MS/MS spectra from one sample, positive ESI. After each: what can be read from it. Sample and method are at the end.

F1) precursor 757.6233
184.074 (100) "C5H15NO4P+"
185.076 (11)
384.322 (3)
739.586 (5)
ID: C43H86N2O6P+; most likely C43H85N2O6P as [M+H]+. No structure assigned. Likely class: Sphingolipids. Confidence 0.99. Retention time: 385 s.

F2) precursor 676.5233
155.006 (1)
229.217 (1)
239.240 (1)
257.246 (3) "C16H33O2+"
261.261 (1)
266.280 (2)
279.263 (2)
282.268 (1)
285.242 (6) "C17H33O3+"
313.274 (55) "C19H37O3+"
339.280 (1)
364.261 (23) "C18H39NO4P+"
392.285 (4)
393.237 (1)
420.271 (1)
436.279 (3)
436.294 (1)
438.283 (1)
535.505 (12)
535.528 (3)
535.552 (1)
616.173 (4)
616.196 (2)
658.511 (1)
674.378 (2)
676.527 (100) "C37H75NO7P+ (precursor)"
ID: Level 3: C37H74NO7P | [M+H]+ | PE O-32:1 or isomer. Only the total of carbons and double bonds is known. Belongs to ether phosphatidylethanolamine. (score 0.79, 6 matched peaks). Retention time: 420 s.

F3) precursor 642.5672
81.073 (1)
85.100 (1)
95.083 (1)
97.100 (1)
127.111 (4) "C8H15O+"
155.140 (1)
313.269 (2)
313.283 (1)
327.252 (12) "C19H35O4+"
341.272 (5)
341.298 (1)
355.283 (29) "C21H39O4+"
369.104 (1)
369.302 (7) "C22H41O4+"
369.340 (1)
369.360 (1)
383.321 (7)
425.377 (1)
439.357 (1)
453.393 (32) "C28H53O4+"
467.410 (2) "C29H55O4+"
481.423 (55) "C30H57O4+"
495.440 (2)
509.451 (3)
523.471 (1)
537.481 (5)
565.508 (1)
607.572 (22)
625.314 (2)
625.583 (2)
642.567 (100) "C38H76NO6+ (precursor)"
ID: [M+NH4]+ of TG 35:0, C38H72O6 (rule-based lipid annotation). Retention time: 510 s.

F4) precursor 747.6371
59.065 (17)
88.077 (100) "C4H10NO+"
88.114 (86)
89.075 (11)
89.086 (19)
89.117 (13)
90.057 (7)
184.075 (65) "C12H10NO+"
185.079 (2)
311.318 (13)
337.280 (10)
467.252 (23)
640.621 (11)
648.652 (27)
679.623 (56)
681.602 (7)
681.632 (58)
682.625 (37)
687.633 (60)
703.586 (10)
711.584 (14)
ID: [M+H]+ of SM 37:0;O2, C42H87N2O6P (rule-based lipid annotation). Retention time: 551 s.

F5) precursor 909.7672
59.064 (6)
595.463 (1)
597.485 (2)
599.491 (2) "C38H65NO4+•"
599.512 (1)
601.493 (1)
808.598 (1)
824.682 (18) "C52H90NO6+"
892.726 (2)
909.760 (100) "C57H101N2O6+ (precursor)"
ID: Ion formula C57H101N2O6+; adduct and structure open. Another ion of the same compound would help confirm this. Confidence 0.92. Retention time: 590 s.

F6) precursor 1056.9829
601.518 (17) "C39H69O4+"
603.532 (1) "C39H71O4+"
757.705 (19) "C50H93O4+"
759.721 (17) "C50H95O4+"
783.716 (1)
1039.963 (3) "C68H127O6+"
1056.987 (100) "C68H130NO6+ (precursor)"
ID: Best ion formula, uncertain: C68H130NO6+. Retention time: 722 s.

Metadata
Sample origin: Homo sapiens
Sample metadata: clinical group: healthy control; treatment: peak exercise; material: plasma; method: reversed-phase LC-MS, positive mode, QTOF
Project: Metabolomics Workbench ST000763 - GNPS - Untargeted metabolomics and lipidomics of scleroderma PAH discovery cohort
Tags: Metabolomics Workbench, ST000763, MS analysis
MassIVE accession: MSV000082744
